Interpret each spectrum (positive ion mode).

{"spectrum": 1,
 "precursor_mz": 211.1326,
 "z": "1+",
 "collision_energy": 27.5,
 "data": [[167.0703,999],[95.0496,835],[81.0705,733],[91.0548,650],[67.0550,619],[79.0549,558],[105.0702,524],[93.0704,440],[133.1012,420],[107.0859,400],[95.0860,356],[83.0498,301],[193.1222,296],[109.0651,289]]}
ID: C12H19O3+; most likely C12H18O3 as [M+H]+. No structure assigned. Estimated probability 1.00.
Fragment ions: 193.1222 C12H17O2+ (H2O lost) | 167.0703 C9H11O3+ (C3H8 lost) | 133.1012 C10H13+ (C2H6O3 lost) | 109.0651 C7H9O+ | 107.0859 C8H11+ | 105.0702 C8H9+ | 95.0860 C7H11+ | 95.0496 C6H7O+ | 93.0704 C7H9+ | 91.0548 C7H7+ | 83.0498 C5H7O+ | 81.0705 C6H9+ | 79.0549 C6H7+ | 67.0550 C5H7+
Chance of each structure for C12H18O3 [M+H]+: Jasmonic acid, CCC=CCC1C(=O)CCC1CC(=O)O: 0.17 | none of these: 0.83

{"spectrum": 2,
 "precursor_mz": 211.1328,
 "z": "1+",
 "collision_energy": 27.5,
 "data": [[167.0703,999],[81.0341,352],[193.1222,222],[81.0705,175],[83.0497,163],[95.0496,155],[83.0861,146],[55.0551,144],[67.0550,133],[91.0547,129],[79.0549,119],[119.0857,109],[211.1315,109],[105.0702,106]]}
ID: The ion is C12H19O3+. Estimated probability 1.00.
Fragment ions: 211.1315 precursor | 193.1222 C12H17O2+ (H2O lost) | 167.0703 C9H11O3+ (C3H8 lost) | 119.0857 C9H11+ (C3H8O3 lost) | 105.0702 C8H9+ | 95.0496 C6H7O+ | 91.0547 C7H7+ | 83.0861 C6H11+ | 83.0497 C5H7O+ | 81.0705 C6H9+ | 81.0341 C5H5O+ | 79.0549 C6H7+ | 67.0550 C5H7+ | 55.0551 C4H7+

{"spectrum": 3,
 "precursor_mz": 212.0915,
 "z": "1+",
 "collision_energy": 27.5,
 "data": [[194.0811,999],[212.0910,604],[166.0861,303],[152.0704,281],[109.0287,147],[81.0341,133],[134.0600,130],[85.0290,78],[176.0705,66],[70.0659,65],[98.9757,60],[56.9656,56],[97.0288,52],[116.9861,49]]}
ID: C10H14NO4+; most likely C10H13NO4 as [M+H]+. No structure assigned. Estimated probability 0.84.
Fragment ions: 212.0910 precursor | 194.0811 C10H12NO3+ (H2O lost) | 176.0705 C10H10NO2+ (2 H2O lost) | 166.0861 C9H12NO2+ (CH2O2 lost) | 152.0704 C8H10NO2+ (C2H4O2 lost) | 134.0600 C8H8NO+ (C2H6O3 lost) | 109.0287 C6H5O2+ | 97.0288 C5H5O2+ | 85.0290 C4H5O2+ | 81.0341 C5H5O+ | 70.0659 C4H8N+

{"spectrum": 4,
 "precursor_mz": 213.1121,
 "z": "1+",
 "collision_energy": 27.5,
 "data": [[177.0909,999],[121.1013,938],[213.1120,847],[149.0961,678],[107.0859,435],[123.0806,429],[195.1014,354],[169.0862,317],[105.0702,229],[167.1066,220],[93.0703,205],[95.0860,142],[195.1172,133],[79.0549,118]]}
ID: The ion is C11H17O4+. Estimated probability 1.00.
Fragment ions: 213.1120 precursor | 195.1014 C11H15O3+ (H2O lost) | 177.0909 C11H13O2+ (2 H2O lost) | 169.0862 C9H13O3+ (C2H4O lost) | 167.1066 C10H15O2+ (CH2O2 lost) | 149.0961 C10H13O+ (CH2O2 + H2O lost) | 123.0806 C8H11O+ (C3H6O3 lost) | 121.1013 C9H13+ (C2H4O4 lost) | 107.0859 C8H11+ | 105.0702 C8H9+ | 95.0860 C7H11+ | 93.0703 C7H9+ | 79.0549 C6H7+

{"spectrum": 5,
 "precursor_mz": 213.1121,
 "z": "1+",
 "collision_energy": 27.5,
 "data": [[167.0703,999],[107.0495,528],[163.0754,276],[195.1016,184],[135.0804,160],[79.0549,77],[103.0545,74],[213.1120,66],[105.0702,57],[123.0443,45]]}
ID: The ion is C11H17O4+. Class: Phenols. Estimated probability 1.00.
Fragment ions: 213.1120 precursor | 195.1016 C11H15O3+ (H2O lost) | 167.0703 C9H11O3+ (C2H6O lost) | 163.0754 C10H11O2+ (CH6O2 lost) | 135.0804 C9H11O+ (C2H6O3 lost) | 123.0443 C7H7O2+ (C4H10O2 lost) | 107.0495 C7H7O+ | 105.0702 C8H9+ | 103.0545 C8H7+ | 79.0549 C6H7+

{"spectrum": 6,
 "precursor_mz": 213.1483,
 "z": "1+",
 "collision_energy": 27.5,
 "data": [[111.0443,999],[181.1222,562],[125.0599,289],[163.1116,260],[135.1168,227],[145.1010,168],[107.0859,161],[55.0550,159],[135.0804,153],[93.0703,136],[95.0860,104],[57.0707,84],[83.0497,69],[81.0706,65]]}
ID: The ion is C12H21O3+. Estimated probability 1.00.
Fragment ions: 181.1222 C11H17O2+ (CH4O lost) | 163.1116 C11H15O+ (CH6O2 lost) | 145.1010 C11H13+ (CH8O3 lost) | 135.1168 C10H15+ (C2H6O3 lost) | 135.0804 C9H11O+ (C3H10O2 lost) | 125.0599 C7H9O2+ (C5H12O lost) | 111.0443 C6H7O2+ | 107.0859 C8H11+ | 95.0860 C7H11+ | 93.0703 C7H9+ | 83.0497 C5H7O+ | 81.0706 C6H9+ | 57.0707 C4H9+ | 55.0550 C4H7+

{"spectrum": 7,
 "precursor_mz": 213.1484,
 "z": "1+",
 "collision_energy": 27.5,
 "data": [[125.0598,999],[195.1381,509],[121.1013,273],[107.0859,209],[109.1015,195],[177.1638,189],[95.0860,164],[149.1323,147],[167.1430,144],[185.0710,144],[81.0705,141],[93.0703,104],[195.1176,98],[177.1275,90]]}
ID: The ion is C12H21O3+. Estimated probability 1.00.
Fragment ions: 195.1381 C12H19O2+ (H2O lost) | 177.1275 C12H17O+ (2 H2O lost) | 167.1430 C11H19O+ (CH2O2 lost) | 149.1323 C11H17+ (CH2O2 + H2O lost) | 125.0598 C7H9O2+ (C5H12O lost) | 121.1013 C9H13+ (C3H8O3 lost) | 109.1015 C8H13+ | 107.0859 C8H11+ | 95.0860 C7H11+ | 93.0703 C7H9+ | 81.0705 C6H9+

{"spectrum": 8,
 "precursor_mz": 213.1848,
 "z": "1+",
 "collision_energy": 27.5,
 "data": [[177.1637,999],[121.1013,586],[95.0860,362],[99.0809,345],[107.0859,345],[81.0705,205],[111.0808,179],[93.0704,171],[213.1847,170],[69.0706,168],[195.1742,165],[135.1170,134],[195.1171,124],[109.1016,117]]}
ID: The ion is C13H25O2+. Estimated probability 1.00.
Fragment ions: 213.1847 precursor | 195.1742 C13H23O+ (H2O lost) | 177.1637 C13H21+ (2 H2O lost) | 135.1170 C10H15+ (C3H10O2 lost) | 111.0808 C7H11O+ | 109.1016 C8H13+ | 107.0859 C8H11+ | 99.0809 C6H11O+ | 95.0860 C7H11+ | 93.0704 C7H9+ | 81.0705 C6H9+ | 69.0706 C5H9+

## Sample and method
Source given for the study: Ormosia hosiei
Acquired on: Q Exactive
Study: Reference metabolome of Ormosia hosiei, several tissues, redundant spectra removed
